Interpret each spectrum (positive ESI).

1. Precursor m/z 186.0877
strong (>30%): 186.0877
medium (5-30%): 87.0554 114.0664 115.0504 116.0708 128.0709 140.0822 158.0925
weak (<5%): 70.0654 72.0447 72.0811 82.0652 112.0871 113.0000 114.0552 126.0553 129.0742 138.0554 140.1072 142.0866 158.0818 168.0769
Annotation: Ion formula probably C7H12N3O3+. (p = 0.78). Observed at 16 s.
Peaks: 70.0654: C4H8N+; 72.0447: C3H6NO+; 72.0811: C4H10N+; 82.0652: C5H8N+; 87.0554: C3H7N2O+ (C4H5NO2 lost); 112.0871: C5H10N3+ (C2H2O3 lost); 114.0552: C5H8NO2+ (C2H4N2O lost); 114.0664: C4H8N3O+ (C3H4O2 lost); 115.0504: C4H7N2O2+ (C3H5NO lost); 116.0708: C5H10NO2+ (C2H2N2O lost); 126.0553: C6H8NO2+ (CH4N2O lost); 128.0709: C6H10NO2+ (CH2N2O lost); 140.0822: C6H10N3O+ (CH2O2 lost); 158.0925: C6H12N3O2+ (CO lost); 168.0769: C7H10N3O2+ (H2O lost); 186.0877: precursor

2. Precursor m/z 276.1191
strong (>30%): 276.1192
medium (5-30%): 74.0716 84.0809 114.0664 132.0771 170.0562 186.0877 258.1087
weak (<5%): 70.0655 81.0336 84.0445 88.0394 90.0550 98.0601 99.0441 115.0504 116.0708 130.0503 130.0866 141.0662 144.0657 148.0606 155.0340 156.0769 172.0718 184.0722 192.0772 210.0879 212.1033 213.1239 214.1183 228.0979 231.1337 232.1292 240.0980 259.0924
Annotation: Composition C10H18N3O6+; not identified further. (p = 0.97). Observed at 17 s.
Peaks: 70.0655: C4H8N+; 81.0336: C5H5O+; 84.0445: C4H6NO+; 84.0809: C5H10N+; 88.0394: C3H6NO2+; 90.0550: C3H8NO2+; 98.0601: C5H8NO+; 99.0441: C5H7O2+; 114.0664: C4H8N3O+; 115.0504: C4H7N2O2+; 130.0503: C5H8NO3+; 130.0866: C6H12NO2+; 132.0771: C4H10N3O2+; 141.0662: C6H9N2O2+; 144.0657: C6H10NO3+; 148.0606: C5H10NO4+; 155.0340: C7H7O4+; 156.0769: C6H10N3O2+; 170.0562: C6H8N3O3+; 172.0718: C6H10N3O3+; 184.0722: C7H10N3O3+ (C3H8O3 lost); 186.0877: C7H12N3O3+ (C3H6O3 lost); 192.0772: C9H10N3O2+ (CH8O4 lost); 210.0879: C9H12N3O3+ (CH6O3 lost); 212.1033: C9H14N3O3+ (CH2O2 + H2O lost); 214.1183: C9H16N3O3+ (CH2O3 lost); 228.0979: C9H14N3O4+ (CH4O2 lost); 232.1292: C9H18N3O4+ (CO2 lost); 240.0980: C10H14N3O4+ (2 H2O lost); 258.1087: C10H16N3O5+ (H2O lost); 259.0924: C10H15N2O6+ (NH3 lost); 276.1192: precursor

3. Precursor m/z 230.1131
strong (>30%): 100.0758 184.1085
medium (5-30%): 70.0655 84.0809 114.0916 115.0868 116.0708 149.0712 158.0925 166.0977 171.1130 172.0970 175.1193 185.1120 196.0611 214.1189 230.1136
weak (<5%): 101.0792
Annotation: Ion C9H16N3O4+, likely [M+H]+ of C9H15N3O4; structure open. (p = 0.91). Observed at 19 s.
Peaks: 70.0655: C4H8N+; 84.0809: C5H10N+; 100.0758: C5H10NO+; 114.0916: C6H12NO+; 115.0868: C5H11N2O+; 116.0708: C5H10NO2+; 149.0712: C8H9N2O+ (CH7NO3 lost); 158.0925: C6H12N3O2+ (C3H4O2 lost); 166.0977: C8H12N3O+ (CH2O2 + H2O lost); 171.1130: C8H15N2O2+ (CHNO2 lost); 172.0970: C8H14NO3+ (CH2N2O lost); 184.1085: C8H14N3O2+ (CH2O2 lost); 230.1136: precursor

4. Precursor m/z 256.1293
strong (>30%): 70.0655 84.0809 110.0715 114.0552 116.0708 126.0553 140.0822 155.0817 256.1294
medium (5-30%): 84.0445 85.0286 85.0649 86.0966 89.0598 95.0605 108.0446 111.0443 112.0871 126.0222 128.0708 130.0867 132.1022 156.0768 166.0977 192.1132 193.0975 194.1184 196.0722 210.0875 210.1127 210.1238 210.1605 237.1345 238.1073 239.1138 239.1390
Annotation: Ion C11H18N3O4+, likely [M+H]+ of C11H17N3O4; structure open. (p = 0.77). Observed at 20 s.
Peaks: 70.0655: C4H8N+; 84.0445: C4H6NO+; 84.0809: C5H10N+; 85.0286: C4H5O2+; 85.0649: C5H9O+; 86.0966: C5H12N+; 89.0598: C4H9O2+; 95.0605: C5H7N2+; 108.0446: C6H6NO+; 110.0715: C5H8N3+; 111.0443: C6H7O2+; 112.0871: C5H10N3+; 114.0552: C5H8NO2+; 116.0708: C5H10NO2+; 126.0553: C6H8NO2+; 128.0708: C6H10NO2+; 130.0867: C6H12NO2+; 132.1022: C6H14NO2+; 140.0822: C6H10N3O+; 155.0817: C7H11N2O2+; 156.0768: C6H10N3O2+; 166.0977: C8H12N3O+ (C3H6O3 lost); 192.1132: C10H14N3O+ (CH2O2 + H2O lost); 193.0975: C10H13N2O2+ (CH5NO2 lost); 196.0722: C8H10N3O3+ (C3H8O lost); 210.0875: C9H12N3O3+ (C2H6O lost); 210.1238: C10H16N3O2+ (CH2O2 lost); 256.1294: precursor

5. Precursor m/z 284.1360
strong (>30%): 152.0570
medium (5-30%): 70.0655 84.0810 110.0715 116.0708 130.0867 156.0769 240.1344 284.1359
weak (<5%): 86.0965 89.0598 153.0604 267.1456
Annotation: Ion C11H18N5O4+, likely [M+H]+ of C11H17N5O4; structure open. (p = 0.82). Observed at 20 s.
Peaks: 70.0655: C4H8N+; 84.0810: C5H10N+; 86.0965: C5H12N+; 89.0598: C4H9O2+; 110.0715: C5H8N3+; 116.0708: C5H10NO2+; 130.0867: C6H12NO2+; 152.0570: C5H6N5O+; 156.0769: C6H10N3O2+; 284.1359: precursor

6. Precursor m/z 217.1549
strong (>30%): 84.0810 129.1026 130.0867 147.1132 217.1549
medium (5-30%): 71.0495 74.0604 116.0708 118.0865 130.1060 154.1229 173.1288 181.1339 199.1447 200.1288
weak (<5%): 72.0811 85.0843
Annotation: Neutral formula C10H20N2O3 ([M+H]+); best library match Lys-C4:0, SMILES CCCC(=O)NC(CCCCN)C(=O)O. Observed at 21 s.
Peaks: 71.0495: C4H7O+ (*C(=O)CCC); 72.0811: C4H10N+ (*CCCCN); 74.0604: C3H8NO+; 84.0810: C5H10N+; 116.0708: C5H10NO2+; 129.1026: C6H13N2O+ (C4H8O2 lost); 130.0867: C6H12NO2+ (*C(CCCCN)C(=O)O); 147.1132: C6H15N2O2+ (*NC(CCCCN)C(=O)O); 154.1229: C9H16NO+ (CH5NO2 lost); 181.1339: C10H17N2O+ (2 H2O lost); 199.1447: C10H19N2O2+ (H2O lost); 200.1288: C10H18NO3+ (NH3 lost); 217.1549: precursor

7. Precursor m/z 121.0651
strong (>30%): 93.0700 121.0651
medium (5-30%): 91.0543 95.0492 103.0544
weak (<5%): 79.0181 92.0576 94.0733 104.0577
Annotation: Composition C8H9O+; not identified further. (p = 1.00). Observed at 21 s.
Peaks: 79.0181: C5H3O+ (C3H6 lost); 91.0543: C7H7+ (CH2O lost); 93.0700: C7H9+ (CO lost); 95.0492: C6H7O+ (C2H2 lost); 103.0544: C8H7+ (H2O lost); 121.0651: precursor

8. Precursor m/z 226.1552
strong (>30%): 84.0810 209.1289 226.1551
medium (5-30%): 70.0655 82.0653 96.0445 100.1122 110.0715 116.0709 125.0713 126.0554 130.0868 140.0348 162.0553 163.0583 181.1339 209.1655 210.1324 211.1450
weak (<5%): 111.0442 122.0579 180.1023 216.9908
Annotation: Ion C11H20N3O2+, likely [M+H]+ of C11H19N3O2; structure open. (p = 0.75). Observed at 22 s.
Chance of each structure for C11H19N3O2 [M+H]+: NCCCCC1NC(=O)C2CCCN2C1=O (33%); other (67%)
Peaks: 70.0655: C4H8N+; 82.0653: C5H8N+; 84.0810: C5H10N+; 96.0445: C5H6NO+; 100.1122: C6H14N+; 110.0715: C5H8N3+; 111.0442: C6H7O2+; 116.0709: C5H10NO2+; 125.0713: C6H9N2O+; 126.0554: C6H8NO2+; 130.0868: C6H12NO2+ (C5H8N2 lost); 180.1023: C10H14NO2+ (CH6N2 lost); 181.1339: C10H17N2O+ (CH3NO lost); 209.1289: C11H17N2O2+ (NH3 lost); 226.1551: precursor

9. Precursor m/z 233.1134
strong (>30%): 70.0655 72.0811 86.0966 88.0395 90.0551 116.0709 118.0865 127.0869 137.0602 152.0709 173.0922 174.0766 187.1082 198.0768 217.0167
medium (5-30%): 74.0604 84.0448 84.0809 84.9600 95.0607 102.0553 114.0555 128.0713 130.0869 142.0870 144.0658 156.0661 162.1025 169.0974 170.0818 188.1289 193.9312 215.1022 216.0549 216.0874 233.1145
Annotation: Ion C9H17N2O5+, likely [M+H]+ of C9H16N2O5; structure open. Class: Carboxylic acids and derivatives. (p = 0.96). Observed at 22 s.
Chance of each structure for C9H16N2O5 [M+H]+: Aspartyl-Valine, CC(C)C(NC(=O)C(N)CC(=O)O)C(=O)O (18%); other (82%)
Peaks: 70.0655: C4H8N+; 72.0811: C4H10N+; 74.0604: C3H8NO+; 84.0448: C4H6NO+; 84.0809: C5H10N+; 86.0966: C5H12N+; 88.0395: C3H6NO2+; 90.0551: C3H8NO2+; 95.0607: C5H7N2+; 102.0553: C4H8NO2+; 114.0555: C5H8NO2+; 116.0709: C5H10NO2+; 118.0865: C5H12NO2+; 127.0869: C6H11N2O+; 128.0713: C6H10NO2+; 130.0869: C6H12NO2+; 137.0602: C8H9O2+ (CH8N2O3 lost); 142.0870: C7H12NO2+ (C2H5NO3 lost); 144.0658: C6H10NO3+ (C3H7NO2 lost); 152.0709: C8H10NO2+ (CH7NO3 lost); 156.0661: C7H10NO3+ (C2H7NO2 lost); 169.0974: C8H13N2O2+ (CH2O2 + H2O lost); 170.0818: C8H12NO3+ (CH5NO2 lost); 173.0922: C7H13N2O3+ (C2H4O2 lost); 174.0766: C7H12NO4+ (C2H5NO lost); 187.1082: C8H15N2O3+ (CH2O2 lost); 198.0768: C9H12NO4+ (H2O + NH3 lost); 215.1022: C9H15N2O4+ (H2O lost); 216.0874: C9H14NO5+ (NH3 lost); 233.1145: precursor

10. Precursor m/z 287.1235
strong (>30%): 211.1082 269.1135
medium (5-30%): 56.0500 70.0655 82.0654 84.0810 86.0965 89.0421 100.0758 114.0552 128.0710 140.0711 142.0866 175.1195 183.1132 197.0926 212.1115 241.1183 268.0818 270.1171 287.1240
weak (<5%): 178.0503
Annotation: Ion C12H19N2O6+, likely [M+H]+ of C12H18N2O6; structure open. (p = 0.79). Observed at 23 s.
Peaks: 56.0500: C3H6N+; 70.0655: C4H8N+; 82.0654: C5H8N+; 84.0810: C5H10N+; 86.0965: C5H12N+; 100.0758: C5H10NO+; 114.0552: C5H8NO2+; 128.0710: C6H10NO2+; 140.0711: C7H10NO2+; 142.0866: C7H12NO2+; 178.0503: C9H8NO3+; 183.1132: C9H15N2O2+; 197.0926: C9H13N2O3+ (C3H6O3 lost); 211.1082: C10H15N2O3+ (C2H4O3 lost); 241.1183: C11H17N2O4+ (CH2O2 lost); 269.1135: C12H17N2O5+ (H2O lost); 287.1240: precursor

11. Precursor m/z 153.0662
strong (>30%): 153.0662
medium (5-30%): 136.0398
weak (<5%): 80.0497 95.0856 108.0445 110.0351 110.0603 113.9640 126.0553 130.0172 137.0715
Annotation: Composition C7H9N2O2+; not identified further. Class: Pyridines and derivatives. (p = 1.00). Observed at 24 s.
Peaks: 80.0497: C5H6N+ (C2H3NO2 lost); 108.0445: C6H6NO+ (CH3NO lost); 110.0603: C6H8NO+ (HNCO lost); 126.0553: C6H8NO2+ (HCN lost); 136.0398: C7H6NO2+ (NH3 lost); 153.0662: precursor

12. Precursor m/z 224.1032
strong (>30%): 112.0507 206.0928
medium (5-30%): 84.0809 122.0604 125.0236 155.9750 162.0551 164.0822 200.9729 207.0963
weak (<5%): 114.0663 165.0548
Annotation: Composition C10H14N3O3+; not identified further. (p = 0.97). Observed at 26 s.
Peaks: 84.0809: C5H10N+; 112.0507: C4H6N3O+; 114.0663: C4H8N3O+; 122.0604: C7H8NO+; 125.0236: C6H5O3+ (C4H9N3 lost); 162.0551: C9H8NO2+ (CH6N2O lost); 164.0822: C8H10N3O+ (C2H4O2 lost); 165.0548: C9H9O3+ (CH5N3 lost); 206.0928: C10H12N3O2+ (H2O lost)

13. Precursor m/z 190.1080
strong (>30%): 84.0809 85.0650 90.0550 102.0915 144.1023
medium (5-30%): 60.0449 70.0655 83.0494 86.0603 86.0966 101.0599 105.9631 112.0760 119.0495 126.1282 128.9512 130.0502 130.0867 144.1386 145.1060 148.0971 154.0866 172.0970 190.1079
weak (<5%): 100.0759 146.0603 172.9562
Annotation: Composition C8H16NO4+; not identified further. (p = 1.00). Observed at 28 s.
Peaks: 60.0449: C2H6NO+; 70.0655: C4H8N+; 83.0494: C5H7O+; 84.0809: C5H10N+; 85.0650: C5H9O+; 86.0603: C4H8NO+; 86.0966: C5H12N+; 90.0550: C3H8NO2+; 100.0759: C5H10NO+ (C3H6O3 lost); 101.0599: C5H9O2+ (C3H7NO2 lost); 102.0915: C5H12NO+ (C3H4O3 lost); 112.0760: C6H10NO+ (C2H6O3 lost); 119.0495: C8H7O+ (H9NO3 lost); 130.0502: C5H8NO3+ (C3H8O lost); 130.0867: C6H12NO2+ (C2H4O2 lost); 144.1023: C7H14NO2+ (CH2O2 lost); 148.0971: C6H14NO3+ (C2H2O lost); 154.0866: C8H12NO2+ (2 H2O lost); 172.0970: C8H14NO3+ (H2O lost); 190.1079: precursor

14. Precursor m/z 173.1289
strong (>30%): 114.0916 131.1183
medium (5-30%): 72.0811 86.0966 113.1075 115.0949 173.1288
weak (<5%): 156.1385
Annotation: Composition C8H17N2O2+; not identified further. Class: Carboxylic acids and derivatives. Possibly formed in the source. (p = 1.00). Observed at 29 s.
Peaks: 72.0811: C4H10N+; 86.0966: C5H12N+ (C3H5NO2 lost); 113.1075: C6H13N2+ (C2H4O2 lost); 114.0916: C6H12NO+ (C2H5NO lost); 131.1183: C6H15N2O+ (C2H2O lost); 173.1288: precursor

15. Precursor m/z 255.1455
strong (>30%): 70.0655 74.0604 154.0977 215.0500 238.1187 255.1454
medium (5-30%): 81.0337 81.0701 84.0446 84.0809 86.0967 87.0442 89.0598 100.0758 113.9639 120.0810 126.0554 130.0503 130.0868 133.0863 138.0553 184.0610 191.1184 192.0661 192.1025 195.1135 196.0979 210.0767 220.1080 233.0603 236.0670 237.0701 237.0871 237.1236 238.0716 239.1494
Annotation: Ion formula probably C11H19N4O3+. (p = 0.80). Observed at 29 s.
Peaks: 70.0655: C4H8N+; 74.0604: C3H8NO+; 81.0337: C5H5O+; 81.0701: C6H9+; 84.0446: C4H6NO+; 84.0809: C5H10N+; 86.0967: C5H12N+; 87.0442: C4H7O2+; 100.0758: C5H10NO+; 120.0810: C8H10N+; 126.0554: C6H8NO2+; 130.0503: C5H8NO3+; 130.0868: C6H12NO2+; 138.0553: C7H8NO2+; 154.0977: C7H12N3O+; 195.1135: C10H15N2O2+ (CH4N2O lost); 196.0979: C10H14NO3+ (CH5N3 lost); 220.1080: C11H14N3O2+ (H2O + NH3 lost); 238.1187: C11H16N3O3+ (NH3 lost); 255.1454: precursor

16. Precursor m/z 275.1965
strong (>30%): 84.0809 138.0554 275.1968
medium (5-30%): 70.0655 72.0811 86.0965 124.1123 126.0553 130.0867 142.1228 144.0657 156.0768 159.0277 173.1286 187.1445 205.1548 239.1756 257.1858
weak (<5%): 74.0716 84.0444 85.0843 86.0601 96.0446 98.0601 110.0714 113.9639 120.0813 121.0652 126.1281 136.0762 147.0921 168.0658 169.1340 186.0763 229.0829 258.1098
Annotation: Ion C13H27N2O4+, likely [M+H]+ of C13H26N2O4; structure open. (p = 0.90). Observed at 29 s.
Peaks: 70.0655: C4H8N+; 72.0811: C4H10N+; 84.0444: C4H6NO+; 84.0809: C5H10N+; 86.0601: C4H8NO+; 86.0965: C5H12N+; 96.0446: C5H6NO+; 98.0601: C5H8NO+; 120.0813: C8H10N+; 121.0652: C8H9O+; 124.1123: C8H14N+; 126.0553: C6H8NO2+; 126.1281: C8H16N+; 130.0867: C6H12NO2+; 136.0762: C8H10NO+; 138.0554: C7H8NO2+; 142.1228: C8H16NO+; 144.0657: C6H10NO3+; 147.0921: C9H11N2+; 169.1340: C9H17N2O+; 173.1286: C8H17N2O2+; 187.1445: C9H19N2O2+ (C4H8O2 lost); 205.1548: C9H21N2O3+ (C4H6O lost); 239.1756: C13H23N2O2+ (2 H2O lost); 257.1858: C13H25N2O3+ (H2O lost); 275.1968: precursor

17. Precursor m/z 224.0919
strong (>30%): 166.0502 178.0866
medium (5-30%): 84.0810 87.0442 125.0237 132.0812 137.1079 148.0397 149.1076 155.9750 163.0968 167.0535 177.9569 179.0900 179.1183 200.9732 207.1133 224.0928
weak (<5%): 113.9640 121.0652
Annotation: Ion C11H14NO4+, likely [M+H]+ of C11H13NO4; structure open. (p = 0.90). Observed at 33 s.
Peaks: 84.0810: C5H10N+; 87.0442: C4H7O2+; 121.0652: C8H9O+; 125.0237: C6H5O3+ (C5H9NO lost); 132.0812: C9H10N+ (C2H4O4 lost); 148.0397: C8H6NO2+ (C3H8O2 lost); 166.0502: C8H8NO3+ (C3H6O lost); 178.0866: C10H12NO2+ (CH2O2 lost); 224.0928: precursor

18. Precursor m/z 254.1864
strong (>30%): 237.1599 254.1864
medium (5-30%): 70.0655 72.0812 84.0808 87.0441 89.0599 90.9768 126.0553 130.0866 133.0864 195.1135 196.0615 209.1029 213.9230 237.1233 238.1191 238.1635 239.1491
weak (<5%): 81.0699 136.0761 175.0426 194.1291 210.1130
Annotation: Ion formula probably C13H24N3O2+. (p = 0.80). Observed at 35 s.
Peaks: 70.0655: C4H8N+; 72.0812: C4H10N+; 81.0699: C6H9+; 84.0808: C5H10N+; 87.0441: C4H7O2+; 126.0553: C6H8NO2+; 130.0866: C6H12NO2+; 136.0761: C8H10NO+; 194.1291: C10H16N3O+ (C3H8O lost); 195.1135: C10H15N2O2+ (C3H9N lost); 237.1599: C13H21N2O2+ (NH3 lost); 254.1864: precursor

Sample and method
Species: Homo sapiens
Mass spectrometer: Q Exactive
Preparation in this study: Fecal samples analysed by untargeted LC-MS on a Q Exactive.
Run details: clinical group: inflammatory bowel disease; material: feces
Project: IBD Stool Samples Metabolomics
